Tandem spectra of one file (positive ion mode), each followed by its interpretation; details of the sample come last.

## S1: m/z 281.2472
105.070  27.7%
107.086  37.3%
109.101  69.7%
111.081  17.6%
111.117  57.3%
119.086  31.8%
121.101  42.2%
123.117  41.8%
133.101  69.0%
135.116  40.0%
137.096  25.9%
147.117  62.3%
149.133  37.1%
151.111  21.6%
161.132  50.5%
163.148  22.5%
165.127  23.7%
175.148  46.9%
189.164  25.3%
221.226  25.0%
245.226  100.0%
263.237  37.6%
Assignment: [M+H]+ of C18H32O2. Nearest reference: FA 18:2; the fit is partial. Double-bond position and branching are not determined. Compound class: fatty acid. Elutes at 443 s.
Peaks: 263.237: C18H31O+ (loss of H2O) | 245.226: C18H29+ (loss of 2 H2O) | 221.226: C16H29+ (loss of C2H4O2) | 165.127: C11H17O+ | 163.148: C12H19+ | 151.111: C10H15O+ | 149.133: C11H17+ | 147.117: C11H15+ | 137.096: C9H13O+ | 135.116: C10H15+ | 133.101: C10H13+ | 123.117: C9H15+ | 119.086: C9H11+ | 111.117: C8H15+ | 111.081: C7H11O+ | 109.101: C8H13+ | 107.086: C8H11+ | 105.070: C8H9+

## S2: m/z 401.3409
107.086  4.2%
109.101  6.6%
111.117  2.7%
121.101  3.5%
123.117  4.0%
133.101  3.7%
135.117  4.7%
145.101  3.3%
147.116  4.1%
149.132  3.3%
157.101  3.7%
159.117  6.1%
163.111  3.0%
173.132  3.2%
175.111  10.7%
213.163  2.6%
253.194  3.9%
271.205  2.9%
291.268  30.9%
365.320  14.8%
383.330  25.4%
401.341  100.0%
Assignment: Formula only (level 4): C27H44O2, [M+H]+. Elutes at 440 s.
Peaks: 401.341: C27H45O2+ precursor | 383.330: C27H43O+ (loss of H2O) | 365.320: C27H41+ (loss of 2 H2O) | 291.268: C20H35O+ | 271.205: C19H27O+ | 213.163: C16H21+ | 175.111: C12H15O+ | 173.132: C13H17+ | 163.111: C11H15O+ | 159.117: C12H15+ | 157.101: C12H13+ | 149.132: C11H17+ | 147.116: C11H15+ | 145.101: C11H13+ | 135.117: C10H15+ | 133.101: C10H13+ | 123.117: C9H15+ | 111.117: C8H15+ | 109.101: C8H13+ | 107.086: C8H11+

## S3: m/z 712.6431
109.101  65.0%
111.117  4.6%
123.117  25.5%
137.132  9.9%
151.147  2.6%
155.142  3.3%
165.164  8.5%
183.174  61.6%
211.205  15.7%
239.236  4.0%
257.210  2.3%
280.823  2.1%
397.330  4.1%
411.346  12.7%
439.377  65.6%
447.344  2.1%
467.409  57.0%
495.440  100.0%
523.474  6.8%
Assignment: Level 3: TG 40:0 | C43H82O6 | [M+NH4]+. Sum composition; the individual chains are not resolved. Elutes at 544 s.
Peaks: 523.474: C33H63O4+ | 495.440: C31H59O4+ | 467.409: C29H55O4+ | 439.377: C27H51O4+ | 411.346: C25H47O4+ | 397.330: C24H45O4+ | 211.205: C14H27O+ | 183.174: C12H23O+ | 165.164: C12H21+ | 137.132: C10H17+ | 123.117: C9H15+ | 111.117: C8H15+ | 109.101: C8H13+

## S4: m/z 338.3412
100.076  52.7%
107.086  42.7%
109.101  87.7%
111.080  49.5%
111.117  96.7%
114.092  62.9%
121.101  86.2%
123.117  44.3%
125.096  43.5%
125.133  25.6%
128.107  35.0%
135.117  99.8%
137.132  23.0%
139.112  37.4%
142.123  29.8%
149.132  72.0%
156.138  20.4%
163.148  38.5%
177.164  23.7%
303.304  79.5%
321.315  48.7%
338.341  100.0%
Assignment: C22H43NO, seen as [M+H]+: FA 22:1 amide. Compound class: fatty acid amide. Elutes at 464 s.
Peaks: 338.341: C22H44NO+ precursor | 321.315: C22H41O+ (loss of NH3) | 303.304: C22H39+ (loss of H2O + NH3) | 177.164: C13H21+ | 163.148: C12H19+ | 156.138: C9H18NO+ | 149.132: C11H17+ | 142.123: C8H16NO+ | 139.112: C9H15O+ | 137.132: C10H17+ | 135.117: C10H15+ | 128.107: C7H14NO+ | 125.096: C8H13O+ | 123.117: C9H15+ | 114.092: C6H12NO+ | 111.117: C8H15+ | 109.101: C8H13+ | 107.086: C8H11+ | 100.076: C5H10NO+

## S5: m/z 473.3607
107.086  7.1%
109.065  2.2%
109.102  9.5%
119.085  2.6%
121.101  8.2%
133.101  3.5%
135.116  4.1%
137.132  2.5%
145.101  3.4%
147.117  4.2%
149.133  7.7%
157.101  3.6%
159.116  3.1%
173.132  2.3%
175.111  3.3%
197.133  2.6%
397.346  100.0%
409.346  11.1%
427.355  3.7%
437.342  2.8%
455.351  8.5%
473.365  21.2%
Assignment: No annotation. Elutes at 445 s.

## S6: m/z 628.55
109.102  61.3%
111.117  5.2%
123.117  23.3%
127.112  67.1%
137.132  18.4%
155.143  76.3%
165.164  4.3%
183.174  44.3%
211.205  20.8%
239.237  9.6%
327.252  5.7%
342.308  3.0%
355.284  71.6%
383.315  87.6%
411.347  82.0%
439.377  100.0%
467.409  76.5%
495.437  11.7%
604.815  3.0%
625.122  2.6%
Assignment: Level 3: TG 34:0 | C37H70O6 | [M+NH4]+. Elutes at 571 s.
Peaks: 467.409: C29H55O4+ | 439.377: C27H51O4+ | 411.347: C25H47O4+ | 383.315: C23H43O4+ | 355.284: C21H39O4+ | 327.252: C19H35O4+ | 239.237: C16H31O+ | 211.205: C14H27O+ | 183.174: C12H23O+ | 165.164: C12H21+ | 155.143: C10H19O+ | 137.132: C10H17+ | 127.112: C8H15O+ | 123.117: C9H15+ | 111.117: C8H15+ | 109.102: C8H13+

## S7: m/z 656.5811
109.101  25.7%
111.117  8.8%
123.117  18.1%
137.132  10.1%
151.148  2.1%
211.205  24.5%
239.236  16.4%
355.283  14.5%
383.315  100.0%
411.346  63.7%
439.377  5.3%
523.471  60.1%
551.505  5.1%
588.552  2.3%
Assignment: [M+NH4]+ of TG 36:0, C39H74O6 (rule-based lipid annotation). Only the total of carbons and double bonds is known. Elutes at 611 s.
Peaks: 523.471: C33H63O4+ | 439.377: C27H51O4+ | 411.346: C25H47O4+ | 383.315: C23H43O4+ | 355.283: C21H39O4+ | 239.236: C16H31O+ | 211.205: C14H27O+ | 137.132: C10H17+ | 123.117: C9H15+ | 111.117: C8H15+ | 109.101: C8H13+

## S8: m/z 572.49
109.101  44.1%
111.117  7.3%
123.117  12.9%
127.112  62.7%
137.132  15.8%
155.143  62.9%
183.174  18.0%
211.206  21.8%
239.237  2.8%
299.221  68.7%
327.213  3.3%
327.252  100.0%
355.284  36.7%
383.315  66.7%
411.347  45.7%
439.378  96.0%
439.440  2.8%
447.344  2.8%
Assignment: Lipid: TG 30:0 (C33H62O6, [M+NH4]+). Elutes at 530 s.
Peaks: 439.378: C27H51O4+ | 411.347: C25H47O4+ | 383.315: C23H43O4+ | 355.284: C21H39O4+ | 327.252: C19H35O4+ | 299.221: C17H31O4+ | 211.206: C14H27O+ | 183.174: C12H23O+ | 155.143: C10H19O+ | 137.132: C10H17+ | 127.112: C8H15O+ | 123.117: C9H15+ | 111.117: C8H15+ | 109.101: C8H13+

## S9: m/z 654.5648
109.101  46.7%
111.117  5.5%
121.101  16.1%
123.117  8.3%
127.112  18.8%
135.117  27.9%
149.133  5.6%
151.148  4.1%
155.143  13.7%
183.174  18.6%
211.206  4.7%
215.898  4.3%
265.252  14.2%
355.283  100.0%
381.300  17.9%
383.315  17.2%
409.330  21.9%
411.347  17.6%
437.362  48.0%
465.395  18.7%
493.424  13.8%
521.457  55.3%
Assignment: [M+NH4]+ of TG 36:1, C39H72O6 (rule-based lipid annotation). Sum composition; the individual chains are not resolved. Elutes at 572 s.
Peaks: 521.457: C33H61O4+ | 493.424: C31H57O4+ | 465.395: C29H53O4+ | 437.362: C27H49O4+ | 411.347: C25H47O4+ | 409.330: C25H45O4+ | 383.315: C23H43O4+ | 381.300: C23H41O4+ | 355.283: C21H39O4+ | 265.252: C18H33O+ | 211.206: C14H27O+ | 183.174: C12H23O+ | 155.143: C10H19O+ | 151.148: C11H19+ | 149.133: C11H17+ | 135.117: C10H15+ | 127.112: C8H15O+ | 123.117: C9H15+ | 111.117: C8H15+ | 109.101: C8H13+

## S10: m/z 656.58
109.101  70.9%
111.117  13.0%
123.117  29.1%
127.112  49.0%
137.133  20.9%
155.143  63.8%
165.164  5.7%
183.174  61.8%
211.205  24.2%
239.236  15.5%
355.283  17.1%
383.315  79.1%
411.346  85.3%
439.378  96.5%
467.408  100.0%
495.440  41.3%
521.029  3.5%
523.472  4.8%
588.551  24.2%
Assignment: Level 3: TG 36:0 | C39H74O6 | [M+NH4]+. Elutes at 605 s.
Peaks: 523.472: C33H63O4+ | 495.440: C31H59O4+ | 467.408: C29H55O4+ | 439.378: C27H51O4+ | 411.346: C25H47O4+ | 383.315: C23H43O4+ | 355.283: C21H39O4+ | 239.236: C16H31O+ | 211.205: C14H27O+ | 183.174: C12H23O+ | 165.164: C12H21+ | 155.143: C10H19O+ | 137.133: C10H17+ | 127.112: C8H15O+ | 123.117: C9H15+ | 111.117: C8H15+ | 109.101: C8H13+

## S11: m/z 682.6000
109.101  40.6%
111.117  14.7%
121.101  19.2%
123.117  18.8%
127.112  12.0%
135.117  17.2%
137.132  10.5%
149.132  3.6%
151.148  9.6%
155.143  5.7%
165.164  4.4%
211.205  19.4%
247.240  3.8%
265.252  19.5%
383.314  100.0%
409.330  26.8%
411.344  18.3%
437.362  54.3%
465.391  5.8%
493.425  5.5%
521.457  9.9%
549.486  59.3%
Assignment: Lipid: TG 38:1 (C41H76O6, [M+NH4]+). Elutes at 607 s.
Peaks: 549.486: C35H65O4+ | 521.457: C33H61O4+ | 493.425: C31H57O4+ | 437.362: C27H49O4+ | 409.330: C25H45O4+ | 383.314: C23H43O4+ | 265.252: C18H33O+ | 211.205: C14H27O+ | 165.164: C12H21+ | 155.143: C10H19O+ | 151.148: C11H19+ | 137.132: C10H17+ | 135.117: C10H15+ | 127.112: C8H15O+ | 123.117: C9H15+ | 111.117: C8H15+ | 109.101: C8H13+

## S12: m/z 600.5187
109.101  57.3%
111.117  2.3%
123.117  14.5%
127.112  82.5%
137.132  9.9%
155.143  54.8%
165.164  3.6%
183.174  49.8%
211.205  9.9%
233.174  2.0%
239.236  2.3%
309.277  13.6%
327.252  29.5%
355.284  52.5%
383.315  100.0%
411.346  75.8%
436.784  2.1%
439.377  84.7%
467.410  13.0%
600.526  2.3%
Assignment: [M+NH4]+ of TG 32:0, C35H66O6 (rule-based lipid annotation). Elutes at 547 s.
Peaks: 600.526: C35H70NO6+ precursor | 467.410: C29H55O4+ | 439.377: C27H51O4+ | 411.346: C25H47O4+ | 383.315: C23H43O4+ | 355.284: C21H39O4+ | 327.252: C19H35O4+ | 309.277: C20H37O2+ | 211.205: C14H27O+ | 183.174: C12H23O+ | 155.143: C10H19O+ | 137.132: C10H17+ | 127.112: C8H15O+ | 123.117: C9H15+ | 109.101: C8H13+

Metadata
The study covers: Homo sapiens, Felis catus
MS platform: qExactive
Preparation in this study: Swabs extracted 2 h in 70% methanol, dried, redissolved in methanol; Vanquish UHPLC C18 Kinetex column, water/acetonitrile with 0.1% formic acid gradient, QExactive positive mode data-dependent MS/MS.
Extract: 70% methanol swab extract
Method: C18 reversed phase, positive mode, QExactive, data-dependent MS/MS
Dataset: Fermentation Festival Samples GNPS
MassIVE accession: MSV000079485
